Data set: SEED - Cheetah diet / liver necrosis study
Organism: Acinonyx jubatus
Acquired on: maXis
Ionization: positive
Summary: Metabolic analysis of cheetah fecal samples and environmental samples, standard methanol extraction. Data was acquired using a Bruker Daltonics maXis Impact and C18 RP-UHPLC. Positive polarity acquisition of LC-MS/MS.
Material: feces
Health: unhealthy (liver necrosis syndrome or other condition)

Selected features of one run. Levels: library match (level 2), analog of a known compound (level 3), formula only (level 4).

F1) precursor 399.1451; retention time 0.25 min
136.0620 100 C5H6N5+ protonated adenine
250.0935 98 C10H12N5O3+
97.0287 44 C5H5O2+
102.0552 17 C4H8NO2+
251.0963 11
137.0626 6
298.0975 5 C11H16N5O3S+
217.0679 5
145.0323 3
203.0521 3
Annotation: C15H22N6O5S, seen as [M+H]+. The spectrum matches S-adenosyl-L-methionine, C[S+](CCC(N)C(=O)[O-])CC1OC(n2cnc3c(N)ncnc32)C(O)C1O (MSI level 2). Belongs to 5-deoxyribonucleosides.

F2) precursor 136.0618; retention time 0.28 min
119.0356 100 C5H3N4+ (NH3 lost)
136.0620 48 C5H6N5+ (precursor)
92.0242 18 C4H2N3+ (CH4N2 lost)
110.0352 10
94.0405 9 C4H4N3+ (CH2N2 lost)
109.0526 6
120.0406 4
67.0315 4
Annotation: Composition C5H6N5+; not identified further. Likely class: Imidazopyrimidines. May be an in-source fragment.

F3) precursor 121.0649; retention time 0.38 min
77.0389 100 C6H5+ (C2H4O lost)
103.0545 39 C8H7+ (H2O lost)
91.0546 31 C7H7+ (CH2O lost)
105.0445 27
95.0496 23 C6H7O+ (C2H2 lost)
78.0461 11 C6H6+•
121.0658 10 C8H9O+ (precursor)
92.0579 10
94.0415 8
102.0458 8
Annotation: Composition C8H9O+; not identified further.

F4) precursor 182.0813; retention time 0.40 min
91.0546 100 C7H7+ benzyl/tropylium
119.0491 57 C8H7O+ (CH5NO2 lost)
136.0755 53 C8H10NO+ tyrosine immonium
123.0440 32 C7H7O2+ (C2H5NO lost)
95.0494 32 C6H7O+ (C3H5NO2 lost)
107.0503 15
147.0439 7 C9H7O2+ (H2O + NH3 lost)
137.0802 7
97.9683 7
92.0583 7
Annotation: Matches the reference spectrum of Tyrosine. Formula C9H11NO3, ion [M+H]+, structure NC(Cc1ccc(O)cc1)C(=O)O. Compound class: Organic acids and derivatives > Carboxylic acids and derivatives.

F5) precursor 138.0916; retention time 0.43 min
103.0544 100 C8H7+ (H2O + NH3 lost)
91.0542 67 C7H7+ (CH5NO lost)
121.0648 59 C8H9O+ (NH3 lost)
77.0390 57 C6H5+ (C2H7NO lost)
105.0446 36
95.0497 23 C6H7O+ (C2H5N lost)
93.0703 16 C7H9+ (CH3NO lost)
104.0580 10
102.0473 10
122.0684 9
Annotation: Level 3: C8H11NO | [M+H]+ | Tyramine or isomer | NCCc1ccc(O)cc1 Could also be m-Tyramine (NCCc1cccc(O)c1). Compound class: Benzene and substituted derivatives.

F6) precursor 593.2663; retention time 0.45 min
231.1343 100 C10H19N2O4+
201.0876 86 C8H13N2O4+
344.1827 81 C15H26N3O6+
173.0924 73 C7H13N2O3+
431.2134 72
432.2169 19
86.0599 15 C4H8NO+
232.1371 13
243.0984 12 C10H15N2O5+
202.0902 10
Annotation: C24H41N4O13+; most likely C24H40N4O13 as [M+H]+. No structure assigned. Likely class: Carboxylic acids and derivatives.
Ranked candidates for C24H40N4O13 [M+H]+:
- 0.14 CC(C)C(NC(=O)C1CC(O)CN1C(=O)C1CC(O)CN1C(=O)C(N)COC1OC(CO)C(O)C(O)C1O)C(=O)O (in silico)
- 0.86 not listed

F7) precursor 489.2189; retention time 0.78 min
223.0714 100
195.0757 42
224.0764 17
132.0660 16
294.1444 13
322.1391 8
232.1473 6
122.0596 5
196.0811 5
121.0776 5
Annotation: No annotation.

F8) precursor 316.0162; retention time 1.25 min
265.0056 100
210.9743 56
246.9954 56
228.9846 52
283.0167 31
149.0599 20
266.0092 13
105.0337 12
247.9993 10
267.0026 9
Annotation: Unassigned.

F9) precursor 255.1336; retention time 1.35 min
148.1119 100 C10H14N+
175.1236 33 C11H15N2+ (CH4O4 lost)
120.0807 14 C8H10N+
133.0881 13 C9H11N+•
158.0948 10
149.1151 9
84.0809 9 C5H10N+
146.0953 8
132.0805 8 C9H10N+
176.1075 8 C11H14NO+ (CH5NO3 lost)
Annotation: C12H19N2O4+; most likely C12H18N2O4 as [M+H]+. No structure assigned.
Ranked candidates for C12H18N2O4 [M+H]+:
- 0.30 pyrraline, NC(CCCCn1c(C=O)ccc1CO)C(=O)O
- 0.70 not listed

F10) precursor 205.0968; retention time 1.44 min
146.0601 100 C9H8NO+ (C2H5NO lost)
118.0652 96 C8H8N+ (C3H5NO2 lost)
143.0732 44 C10H9N+•
144.0802 42 C10H10N+ (CH3NO2 lost)
132.0803 30 C9H10N+ (C2H3NO2 lost)
142.0649 25 C10H8N+ (CH5NO2 lost)
170.0609 19 C11H8NO+ (H2O + NH3 lost)
115.0554 18
130.0661 17 C9H8N+ indolylmethyl (quinolinium)
188.0700 16 C11H10NO2+ (NH3 lost)
Annotation: Neutral formula C11H12N2O2 ([M+H]+); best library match Tryptophan, SMILES NC(Cc1c[nH]c2ccccc12)C(=O)O. Regioisomers cannot be ruled out by MS2. Compound class: Indoles and derivatives.

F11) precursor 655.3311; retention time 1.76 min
655.3269 100 C29H47N6O11+ (precursor)
558.2776 65 C24H40N5O10+ (C5H7NO lost)
231.1339 50 C10H19N2O4+
328.1494 34
559.2779 25 C28H39N4O8+ (CH8N2O3 lost)
142.0507 16 C6H8NO3+
211.1079 15 C10H15N2O3+
114.0545 11 C5H8NO2+
622.0266 10
232.1348 8
Annotation: C29H47N6O11+; most likely C29H46N6O11 as [M+H]+. No structure assigned. Likely class: Carboxylic acids and derivatives.
Ranked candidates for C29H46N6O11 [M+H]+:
- 0.16 CC(C)C(NC(=O)C1CC(O)CN1C(=O)C(NC(=O)C1CC(O)CN1C(=O)C1CC(O)CN1C(=O)C1CCCN1)C(C)O)C(=O)O (in silico)
- 0.84 not listed

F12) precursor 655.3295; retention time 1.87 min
655.3303 100 C29H47N6O11+ (precursor)
558.2774 80 C24H40N5O10+ (C5H7NO lost)
231.1332 56
559.2801 24
142.0490 16 C4H6N4O2+•
328.1516 15 C14H22N3O6+
227.1016 14 C8H13N5O3+•
211.1099 10 C13H13N3+•
445.2300 10 C19H33N4O8+
425.2067 10
Annotation: C29H47N6O11+; most likely C29H46N6O11 as [M+H]+. No structure assigned. Likely class: Carboxylic acids and derivatives.
Ranked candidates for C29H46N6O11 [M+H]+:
- 0.16 CC(C)C(NC(=O)C1CC(O)CN1C(=O)C(NC(=O)C1CC(O)CN1C(=O)C1CC(O)CN1C(=O)C1CCCN1)C(C)O)C(=O)O (in silico)
- 0.84 not listed

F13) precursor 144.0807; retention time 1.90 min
144.0808 100 C10H10N+ (precursor)
115.0541 82 C9H7+ (CH3N lost)
117.0583 43 C8H7N+•
91.0540 28 C7H7+ (C3H3N lost)
142.0653 18
128.0520 12
84.9592 10
127.0540 9 C10H7+ (NH3 lost)
118.0635 9
116.0482 9
Annotation: Composition C10H10N+; not identified further. Likely class: Indoles and derivatives.

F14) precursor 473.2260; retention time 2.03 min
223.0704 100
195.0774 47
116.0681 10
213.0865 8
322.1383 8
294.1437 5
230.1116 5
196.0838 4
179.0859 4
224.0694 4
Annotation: No annotation.

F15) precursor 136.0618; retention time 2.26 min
119.0354 100 C5H3N4+ (NH3 lost)
136.0621 69 C5H6N5+ (precursor)
92.0239 27 C4H2N3+ (CH4N2 lost)
94.0402 8 C4H4N3+ (CH2N2 lost)
120.0374 6
109.0512 3 C4H5N4+ (HCN lost)
67.0295 3 C3H3N2+ (C2H3N3 lost)
Annotation: Putatively Adenine (C5H5N5, [M+H]+): Nc1ncnc2[nH]cnc12. Belongs to Imidazopyrimidines.

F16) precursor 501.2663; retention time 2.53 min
189.0868 100 C7H13N2O4+
129.1023 76 C6H13N2O+
214.1184 59 C9H16N3O3+
157.0973 45 C7H13N2O2+
285.1917 31 C13H25N4O3+
86.0599 12 C4H8NO+
190.0908 12
267.1808 11
215.1222 11
313.1876 9 C14H25N4O4+
Annotation: C21H37N6O8+; most likely C21H36N6O8 as [M+H]+. No structure assigned. Likely class: Carboxylic acids and derivatives.
Ranked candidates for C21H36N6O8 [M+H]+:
- 0.14 CC(C)C(NC(=O)CN)C(=O)NCC(=O)NC(C(=O)N1CC(O)CC1C(=O)NCC(=O)O)C(C)C (in silico)
- 0.86 not listed

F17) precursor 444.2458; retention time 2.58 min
129.1026 100 C6H13N2O+
157.0974 51 C7H13N2O2+
214.1177 45
132.0657 34 C5H10NO3+
285.1931 17 C13H25N4O3+
70.0653 14 C4H8N+
313.1889 9
130.1050 8
72.0814 8 C4H10N+
215.1202 8
Annotation: C19H34N5O7+; most likely C19H33N5O7 as [M+H]+. No structure assigned. Likely class: Carboxylic acids and derivatives.
Ranked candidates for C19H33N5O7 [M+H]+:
- 0.18 CC(C)C(NC(=O)CN)C(=O)NCC(=O)NC(C(=O)N1CC(O)CC1C(=O)O)C(C)C (in silico)
- 0.82 not listed

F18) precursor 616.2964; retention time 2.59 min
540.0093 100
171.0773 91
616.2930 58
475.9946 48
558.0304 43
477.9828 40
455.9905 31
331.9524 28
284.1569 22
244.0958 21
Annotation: Unknown.

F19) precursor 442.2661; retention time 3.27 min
177.0556 100 C10H9O3+
214.1192 91 C9H16N3O3+
157.0966 68 C7H13N2O2+
129.1022 62 C6H13N2O+
143.1176 62 C7H15N2O+
86.0965 55 C5H12N+
116.0716 47 C5H10NO2+
299.2101 29
72.0813 25 C4H10N+
186.1234 23 C8H16N3O2+
Annotation: C20H36N5O6+; most likely C20H35N5O6 as [M+H]+. No structure assigned. Likely class: Polypeptides.

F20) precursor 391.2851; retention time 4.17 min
355.2638 100 C24H35O2+ (2 H2O lost)
337.2524 33 C24H33O+ (3 H2O lost)
356.2664 27
199.1488 27 C15H19+
159.1164 24 C12H15+
145.1006 22 C11H13+
319.2414 19 C24H31+ (H8O4 lost)
147.1170 19 C11H15+
161.1333 17 C12H17+
173.1324 17 C13H17+
Annotation: Level 2: cholic acid | C24H40O5 | [M+H-H2O]+ | CC(CCC(=O)O)C1CCC2C3C(O)CC4CC(O)CCC4(C)C3CC(O)C12C The spectrum does not separate it from 3a,4b,7a-trihydroxy-5b-cholanoic acid (CC(CCC(=O)O)C1CCC2C3C(O)CC4C(O)C(O)CCC4(C)C3CCC12C). Class: Lipids and lipid-like molecules / Steroids and steroid derivatives.

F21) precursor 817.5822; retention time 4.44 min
355.2638 100 C24H35O2+
373.2741 93 C24H37O3+
356.2668 29
374.2773 26
337.2531 21 C24H33O+
338.2567 5
247.1697 5 C16H23O2+
391.2847 4 C24H39O4+
319.2421 4
357.2703 4
Annotation: Composition C48H81O10+; not identified further. Likely class: Steroids and steroid derivatives.
Ranked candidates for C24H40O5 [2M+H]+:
- 0.30 cholic acid, CC(CCC(=O)O)C1CCC2C3C(O)CC4CC(O)CCC4(C)C3CC(O)C12C
- 0.70 not listed

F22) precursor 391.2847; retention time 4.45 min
355.2635 100 C24H35O2+ (2 H2O lost)
337.2531 49 C24H33O+ (3 H2O lost)
147.1168 45 C11H15+
173.1330 31 C13H17+
145.1017 31 C11H13+
133.1012 28 C10H13+
159.1170 27 C12H15+
356.2676 23
213.1633 21 C16H21+
161.1330 21 C12H17+
Annotation: [M+H-H2O]+ of cholic acid (C24H40O5); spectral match. CC(CCC(=O)O)C1CCC2C3C(O)CC4CC(O)CCC4(C)C3CC(O)C12C Could also be 3a,4b,7a-trihydroxy-5b-cholanoic acid (CC(CCC(=O)O)C1CCC2C3C(O)CC4C(O)C(O)CCC4(C)C3CCC12C). Compound class: Steroids and steroid derivatives.

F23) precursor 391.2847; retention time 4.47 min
355.2624 100 C24H35O2+ (2 H2O lost)
337.2528 58 C24H33O+ (3 H2O lost)
147.1168 48 C11H15+
145.1006 38 C11H13+
207.1380 31 C13H19O2+
213.1631 30 C16H21+
105.0703 28 C8H9+
161.1315 25
356.2699 24 C24H36O2+•
159.1193 23
Annotation: Composition C24H39O4+; not identified further. Likely class: Steroids and steroid derivatives.

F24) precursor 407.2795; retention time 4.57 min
353.2477 100 C24H33O2+ (3 H2O lost)
307.2425 68 C23H31+
213.1640 61 C16H21+
197.1326 37 C15H17+
335.2366 33 C24H31O+ (H8O4 lost)
243.1382 33
325.2525 30 C23H33O+ (CH6O4 lost)
354.2508 26
145.1013 24 C11H13+
371.2588 23 C24H35O3+ (2 H2O lost)
Annotation: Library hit: 3-alpha-7-beta-12-keto; C24H38O5; [M+H]+; CC(CCC(=O)O)C1CCC2C3C(O)CC4CC(O)CCC4(C)C3CC(=O)C12C. Stereochemistry is not determined. Belongs to Lipids and lipid-like molecules / Steroids and steroid derivatives.

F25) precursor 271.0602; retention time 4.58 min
271.0600 100 C15H11O5+ (precursor)
153.0185 21 C7H5O4+
215.0699 19 C13H11O3+ (C2O2 lost)
243.0650 16 C14H11O4+ (CO lost)
253.0492 9 C15H9O4+ (H2O lost)
91.0541 7 C7H7+
169.0649 6 C12H9O+
197.0568 5
232.1225 5
145.1020 5
Annotation: Composition C15H11O5+; not identified further.

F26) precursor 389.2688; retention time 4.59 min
353.2475 100 C24H33O2+ (2 H2O lost)
307.2433 79 C23H31+ (CH6O4 lost)
197.1325 76 C15H17+
335.2368 59 C24H31O+ (3 H2O lost)
199.1478 47 C15H19+
211.1468 45
145.1011 41 C11H13+
159.1156 36
213.1628 36
133.1009 36 C10H13+
Annotation: [M+H-H2O]+, C24H38O5, CC(CCC(=O)O)C1CCC2C3C(O)CC4CC(O)CCC4(C)C3CC(=O)C12C, 3-alpha-7-beta-12-keto [level 2]. (Steroids and steroid derivatives)

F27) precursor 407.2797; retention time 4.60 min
353.2482 100 C24H33O2+ (3 H2O lost)
307.2422 77 C23H31+
213.1644 73 C16H21+
197.1325 51 C15H17+
243.1382 39
335.2377 35 C24H31O+ (H8O4 lost)
325.2539 34 C23H33O+ (CH6O4 lost)
159.1165 33 C12H15+
145.1015 29 C11H13+
157.1003 26
Annotation: Putatively 3-alpha-7-beta-12-keto (C24H38O5, [M+H]+): CC(CCC(=O)O)C1CCC2C3C(O)CC4CC(O)CCC4(C)C3CC(=O)C12C Isomers are not excluded. Class: Lipids and lipid-like molecules > Steroids and steroid derivatives.

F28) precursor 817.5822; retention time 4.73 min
355.2637 100 C24H35O2+
373.2740 41 C24H37O3+
356.2669 28
374.2773 12
337.2532 7 C24H33O+
391.2845 4
357.2701 4
319.2425 2
Annotation: Composition C48H81O10+; not identified further. Likely class: Steroids and steroid derivatives.
Ranked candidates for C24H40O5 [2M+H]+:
- 0.30 cholic acid, CC(CCC(=O)O)C1CCC2C3C(O)CC4CC(O)CCC4(C)C3CC(O)C12C
- 0.70 not listed

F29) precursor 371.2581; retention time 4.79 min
353.2487 100 C24H33O2+ (H2O lost)
371.2582 71 C24H35O3+ (precursor)
157.1013 70 C12H13+
355.2625 62
211.1481 59 C16H19+
159.1163 57 C12H15+
145.1006 54 C11H13+
197.1318 52 C15H17+
171.1169 40 C13H15+
213.1632 38 C16H21+
Annotation: Composition C24H35O3+; not identified further. Likely class: Steroids and steroid derivatives.

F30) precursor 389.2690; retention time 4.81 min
353.2474 100 C24H33O2+ (2 H2O lost)
371.2594 57 C24H35O3+ (H2O lost)
335.2367 52 C24H31O+ (3 H2O lost)
159.1169 43 C12H15+
227.1434 39 C16H19O+
199.1481 33 C15H19+
145.1013 32 C11H13+
354.2509 25
211.1489 25 C16H19+
355.2627 24
Annotation: Composition C24H37O4+; not identified further. Likely class: Steroids and steroid derivatives.
